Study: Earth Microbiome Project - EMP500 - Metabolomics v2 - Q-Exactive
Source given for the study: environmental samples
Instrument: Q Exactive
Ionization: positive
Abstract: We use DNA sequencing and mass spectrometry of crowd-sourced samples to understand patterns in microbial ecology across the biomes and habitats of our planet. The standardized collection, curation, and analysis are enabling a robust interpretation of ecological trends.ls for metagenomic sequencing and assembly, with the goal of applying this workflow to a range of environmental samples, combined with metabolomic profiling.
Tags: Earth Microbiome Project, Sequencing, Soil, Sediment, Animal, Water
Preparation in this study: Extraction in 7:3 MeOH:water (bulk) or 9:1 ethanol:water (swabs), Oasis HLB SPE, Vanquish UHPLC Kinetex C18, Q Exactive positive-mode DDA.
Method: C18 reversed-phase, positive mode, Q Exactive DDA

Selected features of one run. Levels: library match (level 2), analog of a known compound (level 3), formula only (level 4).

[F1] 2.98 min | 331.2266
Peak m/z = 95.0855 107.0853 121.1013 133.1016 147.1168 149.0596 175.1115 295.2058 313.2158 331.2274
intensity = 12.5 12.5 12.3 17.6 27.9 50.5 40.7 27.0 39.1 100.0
assignment = [C7H11+] [C8H11+] - - - [C9H9O2+] [C12H15O+] [C21H27O+ (2 H2O lost)] [C21H29O2+ (H2O lost)] [precursor]
-> Composition C21H31O3+; not identified further.

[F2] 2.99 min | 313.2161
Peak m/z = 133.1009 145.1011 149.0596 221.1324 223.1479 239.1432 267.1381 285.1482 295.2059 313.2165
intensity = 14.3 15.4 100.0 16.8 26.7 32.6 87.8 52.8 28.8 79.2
assignment = - [C11H13+] [C9H9O2+] - [C17H19+ (C4H10O2 lost)] [C17H19O+ (C4H10O lost)] - - [C21H27O+ (H2O lost)] [precursor]
-> Composition C21H29O2+; not identified further.
Possible structures (probability): Bezisterim, C#CC1(O)CCC2C3C(O)C=C4CC(O)CCC4(C)C3CCC21C as [M+H-H2O]+ 0.20; Alfadolone, CC12CC(=O)C3C(CCC4CC(O)CCC43C)C1CCC2C(=O)CO as [M+H-2H2O]+ 0.09; dydrogesterone, CC(=O)C1CCC2C3C=CC4=CC(=O)CCC4(C)C3CCC12C as [M+H]+ 0.08; 16,17-Epoxypregnenolone, CC(=O)C12OC1CC1C3CC=C4CC(O)CCC4(C)C3CCC12C as [M+H-H2O]+ 0.05; C=CC1=CCC2C3CCC4CC(=O)CCC4(C)C3C(=O)CC12C as [M+H]+ 0.03; other 0.55

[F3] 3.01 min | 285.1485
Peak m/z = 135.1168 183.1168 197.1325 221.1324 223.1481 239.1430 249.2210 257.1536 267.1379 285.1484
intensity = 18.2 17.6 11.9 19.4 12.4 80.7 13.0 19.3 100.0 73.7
assignment = - [C14H15+] [C15H17+ (C3H4O3 lost)] [C17H17+ (CH2O2 + H2O lost)] [C17H19+ (CH2O3 lost)] [C17H19O+ (CH2O2 lost)] - [C17H21O2+ (CO lost)] [C18H19O2+ (H2O lost)] [precursor]
-> Composition C18H21O3+; not identified further.

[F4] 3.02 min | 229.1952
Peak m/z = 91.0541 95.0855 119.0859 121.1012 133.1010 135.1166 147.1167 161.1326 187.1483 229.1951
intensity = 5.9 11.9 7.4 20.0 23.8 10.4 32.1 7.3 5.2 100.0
assignment = [C7H7+] [C7H11+] [C9H11+] - - - - [C12H17+ (C5H8 lost)] [C14H19+ (C3H6 lost)] [precursor]
-> Composition C17H25+; not identified further.

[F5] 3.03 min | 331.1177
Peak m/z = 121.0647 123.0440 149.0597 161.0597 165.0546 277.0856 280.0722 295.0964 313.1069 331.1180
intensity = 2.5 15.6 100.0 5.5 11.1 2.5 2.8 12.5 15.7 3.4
assignment = - [C7H7O2+] [C9H9O2+] [C10H9O2+] [C9H9O3+] - - [C18H15O4+ (2 H2O lost)] [C18H17O5+ (H2O lost)] [precursor]
-> C18H19O6+; most likely C18H18O6 as [M+H]+. No structure assigned. Class: Furanoid lignans.
Possible structures for C18H18O6 [M+H]+ (probability): 3,4-bis[(3,4-dihydroxyphenyl)methyl]oxolan-2-one, O=C1OCC(Cc2ccc(O)c(O)c2)C1Cc1ccc(O)c(O)c1 0.13; O=C1OCC(Cc2cc(O)cc(O)c2)C1Cc1cc(O)cc(O)c1 (in silico) 0.06; other 0.81

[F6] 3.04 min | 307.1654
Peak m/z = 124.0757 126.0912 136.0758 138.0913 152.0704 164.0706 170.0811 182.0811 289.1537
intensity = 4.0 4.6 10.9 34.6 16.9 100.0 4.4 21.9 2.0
assignment = [C7H10NO+] [C7H12NO+] [C8H10NO+] [C8H12NO+] [C8H10NO2+] [C9H10NO2+] [C8H12NO3+] [C9H12NO3+] -
-> Composition C16H23N2O4+; not identified further.

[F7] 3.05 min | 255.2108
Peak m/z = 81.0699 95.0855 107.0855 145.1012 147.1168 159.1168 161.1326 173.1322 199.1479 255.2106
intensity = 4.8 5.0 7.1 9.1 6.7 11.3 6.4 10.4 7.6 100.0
assignment = [C6H9+] [C7H11+] [C8H11+] [C11H13+] - [C12H15+ (C7H12 lost)] [C12H17+ (C7H10 lost)] [C13H17+ (C6H10 lost)] [C15H19+ (C4H8 lost)] [precursor]
-> Composition C19H27+; not identified further.

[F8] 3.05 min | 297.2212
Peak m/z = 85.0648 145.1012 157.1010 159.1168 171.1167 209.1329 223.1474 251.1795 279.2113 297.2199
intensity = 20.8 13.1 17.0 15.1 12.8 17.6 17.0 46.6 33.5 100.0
assignment = [C5H9O+] [C11H13+] [C12H13+] [C12H15+] [C13H15+] [C16H17+ (C5H12O lost)] [C17H19+ (C4H10O lost)] [C19H23+ (C2H6O lost)] [C21H27+ (H2O lost)] [precursor]
-> Composition C21H29O+; not identified further.
Possible structures for C21H30O2 [M+H-H2O]+ (probability): 16-Dehydropregnenolone, CC(=O)C1=CCC2C3CC=C4CC(O)CCC4(C)C3CCC12C 0.12; 3alpha-Ethynyl-3-hydroxy-5alpha-androstan-17-one, C#CC1(O)CCC2(C)C(CCC3C4CCC(=O)C4(C)CCC32)C1 0.06; 17-alpha-Pregn-5-en-20-yne-3-beta,17-beta-diol, C#CC1(O)CCC2C3CC=C4CC(O)CCC4(C)C3CCC21C 0.05; C#CCC12CCC3C(CCC4CC(O)CCC43C)C1CCC2=O 0.05; CC12CCC3C(CC=C4CC(O)CCC43C)C1CCC2=CC=O 0.04; other 0.68

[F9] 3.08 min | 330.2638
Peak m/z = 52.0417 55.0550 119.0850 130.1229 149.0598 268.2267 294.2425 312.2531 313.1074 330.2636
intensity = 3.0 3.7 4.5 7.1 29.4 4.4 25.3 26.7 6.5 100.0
assignment = - [C4H7+] [C9H11+] [C7H16NO+] [C9H9O2+] [C16H30NO2+ (C2H6O2 lost)] [C18H32NO2+ (2 H2O lost)] [C18H34NO3+ (H2O lost)] - [precursor]
-> C18H36NO4+; most likely C18H35NO4 as [M+H]+. No structure assigned.
Possible structures for C18H35NO4 [M+H]+ (probability): CC1NC(CCCCCCCCCC(O)CC(=O)O)CCC1O 0.06; CC(O)C1CCC(CCCCCCCCCC(O)CC(=O)O)N1 0.04; other 0.90

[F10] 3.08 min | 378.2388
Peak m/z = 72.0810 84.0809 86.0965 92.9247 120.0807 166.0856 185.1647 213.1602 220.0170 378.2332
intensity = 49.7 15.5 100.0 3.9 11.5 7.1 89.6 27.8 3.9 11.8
assignment = [C4H10N+] [C5H10N+] [C5H12N+] - [C8H10N+] [C9H12NO2+] [C10H21N2O+] [C11H21N2O2+] - -
-> C20H32N3O4+; most likely C20H31N3O4 as [M+H]+. No structure assigned. Class: Polypeptides.
Possible structures for C20H31N3O4 [M+H]+ (probability): Ile-Val-Phe, CCC(C)C(N)C(=O)NC(C(=O)NC(Cc1ccccc1)C(=O)O)C(C)C 0.44; Leu-Val-Phe, CC(C)CC(N)C(=O)NC(C(=O)NC(Cc1ccccc1)C(=O)O)C(C)C 0.04; Val-Ile-Phe, CCC(C)C(NC(=O)C(N)C(C)C)C(=O)NC(Cc1ccccc1)C(=O)O 0.03; other 0.49

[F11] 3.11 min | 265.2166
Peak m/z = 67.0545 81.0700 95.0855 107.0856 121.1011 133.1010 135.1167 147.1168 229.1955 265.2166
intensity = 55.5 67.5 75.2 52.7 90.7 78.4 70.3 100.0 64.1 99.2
assignment = [C5H7+] [C6H9+] [C7H11+] [C8H11+] - - - - [C17H25+ (2 H2O lost)] [precursor]
-> Composition C17H29O2+; not identified further.

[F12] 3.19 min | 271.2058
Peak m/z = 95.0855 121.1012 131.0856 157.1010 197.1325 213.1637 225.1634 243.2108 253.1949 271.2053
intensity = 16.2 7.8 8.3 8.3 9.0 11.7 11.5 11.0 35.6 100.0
assignment = [C7H11+] - [C10H11+] [C12H13+] [C15H17+ (C4H10O lost)] [C16H21+ (C3H6O lost)] [C17H21+ (C2H6O lost)] [C18H27+ (CO lost)] [C19H25+ (H2O lost)] [precursor]
-> Composition C19H27O+; not identified further.

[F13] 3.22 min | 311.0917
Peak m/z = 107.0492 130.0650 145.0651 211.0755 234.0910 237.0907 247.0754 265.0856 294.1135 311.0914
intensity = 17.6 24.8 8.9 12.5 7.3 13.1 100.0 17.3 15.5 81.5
assignment = [C7H7O+] - [C10H9O+] [C14H11O2+] - [C16H13O2+ (C2H2O3 lost)] [C17H11O2+ (CH2O2 + H2O lost)] [C17H13O3+ (CH2O2 lost)] - [precursor]
-> C18H15O5+; most likely C18H14O5 as [M+H]+. No structure assigned.

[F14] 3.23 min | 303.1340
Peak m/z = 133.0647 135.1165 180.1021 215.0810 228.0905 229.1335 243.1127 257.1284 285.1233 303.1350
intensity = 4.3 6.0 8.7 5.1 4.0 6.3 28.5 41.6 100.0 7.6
assignment = [C9H9O+] - [C10H14NO2+] [C12H11N2O2+ (C4H8O2 lost)] - [C14H17N2O+ (C2H2O3 lost)] [C14H15N2O2+ (C2H4O2 lost)] [C15H17N2O2+ (CH2O2 lost)] [C16H17N2O3+ (H2O lost)] [precursor]
-> C16H19N2O4+; most likely C16H18N2O4 as [M+H]+. No structure assigned.
Possible structures for C16H18N2O4 [M+H]+ (probability): C=CC1=C(C)C(=CC2=C(C)C(CCC(=O)O)C(=O)N2)NC1=O 0.38; C=CC1=C(C)C(=O)NC1=CC1=C(C)C(CCC(=O)O)C(=O)N1 0.35; other 0.27

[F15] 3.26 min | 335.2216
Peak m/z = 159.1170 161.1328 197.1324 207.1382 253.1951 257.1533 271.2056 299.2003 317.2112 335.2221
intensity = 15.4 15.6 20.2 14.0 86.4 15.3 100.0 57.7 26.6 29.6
assignment = [C12H15+] [C12H17+] - [C13H19O2+] [C19H25+ (CH6O4 lost)] [C17H21O2+ (C3H10O2 lost)] [C19H27O+ (CH2O2 + H2O lost)] [C20H27O2+ (2 H2O lost)] [C20H29O3+ (H2O lost)] [precursor]
-> Composition C20H31O4+; not identified further.

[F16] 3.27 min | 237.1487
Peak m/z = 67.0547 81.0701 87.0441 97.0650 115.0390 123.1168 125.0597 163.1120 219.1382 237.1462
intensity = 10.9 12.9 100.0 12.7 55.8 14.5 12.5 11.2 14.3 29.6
assignment = [C5H7+] [C6H9+] [C4H7O2+] [C6H9O+] [C5H7O3+] [C9H15+] [C7H9O2+] [C11H15O+ (C3H6O2 lost)] [C14H19O2+ (H2O lost)] [precursor]
-> Level 4: C14H21O3+.

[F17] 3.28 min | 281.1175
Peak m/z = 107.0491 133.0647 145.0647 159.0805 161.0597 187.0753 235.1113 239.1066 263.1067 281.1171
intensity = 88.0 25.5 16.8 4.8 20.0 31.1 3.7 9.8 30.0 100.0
assignment = [C7H7O+] [C9H9O+] [C10H9O+] [C11H11O+] [C10H9O2+] [C12H11O2+ (C6H6O lost)] [C17H15O+ (CH2O2 lost)] [C16H15O2+ (C2H2O lost)] [C18H15O2+ (H2O lost)] [precursor]
-> Composition C18H17O3+; not identified further.

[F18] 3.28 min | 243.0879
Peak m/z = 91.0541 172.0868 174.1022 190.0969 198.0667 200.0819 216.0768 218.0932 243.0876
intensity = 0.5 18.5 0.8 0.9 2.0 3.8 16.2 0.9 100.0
assignment = - [C10H10N3+ (C2HNO2 lost)] - - [C11H8N3O+ (CH3NO lost)] [C11H10N3O+ (HNCO lost)] [C11H10N3O2+ (HCN lost)] - [precursor]
-> [M+H]+ of lumichrome (C12H10N4O2); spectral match. [nH]1c(=O)[nH]c(=O)c2nc3cc(C)c(C)cc3nc12. Class: Organoheterocyclic compounds / Pteridines and derivatives.

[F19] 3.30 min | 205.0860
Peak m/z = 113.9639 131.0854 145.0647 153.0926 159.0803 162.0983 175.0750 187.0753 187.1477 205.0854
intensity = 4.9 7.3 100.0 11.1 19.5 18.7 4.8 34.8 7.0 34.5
assignment = - [C10H11+ (C2H2O3 lost)] [C10H9O+ (C2H4O2 lost)] - [C11H11O+ (CH2O2 lost)] - [C11H11O2+ (CH2O lost)] [C12H11O2+ (H2O lost)] - [precursor]
-> Composition C12H13O3+; not identified further.

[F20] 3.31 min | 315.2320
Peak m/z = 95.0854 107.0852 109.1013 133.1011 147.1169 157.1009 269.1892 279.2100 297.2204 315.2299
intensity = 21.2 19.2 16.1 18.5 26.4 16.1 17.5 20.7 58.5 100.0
assignment = [C7H11+] [C8H11+] [C8H13+] - - [C12H13+] [C19H25O+ (C2H6O lost)] [C21H27+ (2 H2O lost)] [C21H29O+ (H2O lost)] [precursor]
-> Composition C21H31O2+; not identified further. Class: Steroids and steroid derivatives.

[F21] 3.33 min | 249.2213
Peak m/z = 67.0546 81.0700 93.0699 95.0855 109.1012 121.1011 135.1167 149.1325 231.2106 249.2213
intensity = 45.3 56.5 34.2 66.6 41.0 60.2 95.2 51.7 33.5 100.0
assignment = [C5H7+] [C6H9+] [C7H9+] [C7H11+] [C8H13+] - - [C11H17+] [C17H27+ (H2O lost)] [precursor]
-> Composition C17H29O+; not identified further.

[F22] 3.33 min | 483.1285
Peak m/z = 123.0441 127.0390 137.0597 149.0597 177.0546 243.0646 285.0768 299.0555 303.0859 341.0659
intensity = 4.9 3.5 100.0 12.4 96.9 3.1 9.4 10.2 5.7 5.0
assignment = [C7H7O2+] - [C8H9O2+] [C9H9O2+] [C10H9O3+] - - [C16H11O6+] [C16H15O6+] [C18H13O7+]
-> C25H23O10+; most likely C25H22O10 as [M+H]+. No structure assigned.

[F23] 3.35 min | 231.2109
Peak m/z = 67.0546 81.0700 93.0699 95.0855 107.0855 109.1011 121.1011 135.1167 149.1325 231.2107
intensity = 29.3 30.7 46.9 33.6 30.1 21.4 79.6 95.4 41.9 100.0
assignment = [C5H7+] [C6H9+] [C7H9+] [C7H11+] [C8H11+] [C8H13+] - - [C11H17+ (C6H10 lost)] [precursor]
-> Composition C17H27+; not identified further.
Possible structures for C17H28O [M+H-H2O]+ (probability): OC1(C2CCC3CCCCC3C2)C2CCCCC21 0.05; 8-(cyclohepten-1-yl)spiro[4.5]decan-8-ol, OC1(C2=CCCCCC2)CCC2(CCCC2)CC1 0.05; di(cycloocten-1-yl)methanol, OC(C1=CCCCCCC1)C1=CCCCCCC1 0.04; other 0.86

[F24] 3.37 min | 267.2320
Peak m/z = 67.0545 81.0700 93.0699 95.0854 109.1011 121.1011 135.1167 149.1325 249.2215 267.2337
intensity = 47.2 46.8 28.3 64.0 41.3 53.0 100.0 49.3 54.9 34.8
assignment = [C5H7+] [C6H9+] [C7H9+] [C7H11+] [C8H13+] - - [C11H17+] [C17H29O+ (H2O lost)] [precursor]
-> Composition C17H31O2+; not identified further.

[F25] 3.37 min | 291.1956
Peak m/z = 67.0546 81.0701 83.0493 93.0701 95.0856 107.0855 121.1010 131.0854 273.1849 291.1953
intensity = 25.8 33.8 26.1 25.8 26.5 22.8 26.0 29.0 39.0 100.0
assignment = [C5H7+] [C6H9+] [C5H7O+] [C7H9+] [C7H11+] [C8H11+] - [C10H11+] [C18H25O2+ (H2O lost)] [precursor]
-> Composition C18H27O3+; not identified further.

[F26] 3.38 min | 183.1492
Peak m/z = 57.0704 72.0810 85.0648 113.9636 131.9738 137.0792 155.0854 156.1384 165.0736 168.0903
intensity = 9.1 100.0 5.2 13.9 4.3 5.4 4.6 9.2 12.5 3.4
assignment = [C4H9+] [C4H10N+] [C5H9O+ (C5H10N2 lost)] - - - - [C9H18NO+ (HCN lost)] - -
-> C10H19N2O+; most likely C10H18N2O as [M+H]+. No structure assigned.

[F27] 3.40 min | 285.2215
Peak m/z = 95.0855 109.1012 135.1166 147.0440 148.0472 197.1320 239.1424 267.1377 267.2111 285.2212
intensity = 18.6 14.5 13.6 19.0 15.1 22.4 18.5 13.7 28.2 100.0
assignment = [C7H11+] [C8H13+] - - - [C15H17+ (C5H12O lost)] - - [C20H27+ (H2O lost)] [precursor]
-> Composition C20H29O+; not identified further.

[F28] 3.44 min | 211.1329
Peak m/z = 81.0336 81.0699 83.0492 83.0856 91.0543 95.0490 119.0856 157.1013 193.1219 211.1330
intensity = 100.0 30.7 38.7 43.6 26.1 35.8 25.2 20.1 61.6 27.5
assignment = [C5H5O+] [C6H9+] [C5H7O+] [C6H11+] [C7H7+] [C6H7O+] [C9H11+ (C3H8O3 lost)] [C12H13+ (3 H2O lost)] [C12H17O2+ (H2O lost)] [precursor]
-> Composition C12H19O3+; not identified further.

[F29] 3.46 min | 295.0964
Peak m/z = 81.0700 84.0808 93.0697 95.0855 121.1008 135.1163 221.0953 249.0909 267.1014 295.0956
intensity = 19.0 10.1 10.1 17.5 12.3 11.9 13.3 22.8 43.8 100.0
assignment = [C6H9+] - [C7H9+] - - - [C16H13O+ (C2H2O3 lost)] [C17H13O2+ (CH2O2 lost)] [C17H15O3+ (CO lost)] [precursor]
-> Formula only (level 4): ion C18H15O4+; adduct uncertain.

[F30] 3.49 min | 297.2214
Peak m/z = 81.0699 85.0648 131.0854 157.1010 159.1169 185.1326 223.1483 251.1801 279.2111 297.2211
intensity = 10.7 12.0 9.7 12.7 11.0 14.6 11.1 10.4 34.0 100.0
assignment = [C6H9+] [C5H9O+] [C10H11+] [C12H13+] [C12H15+] [C14H17+] [C17H19+ (C4H10O lost)] [C19H23+ (C2H6O lost)] [C21H27+ (H2O lost)] [precursor]
-> Composition C21H29O+; not identified further.
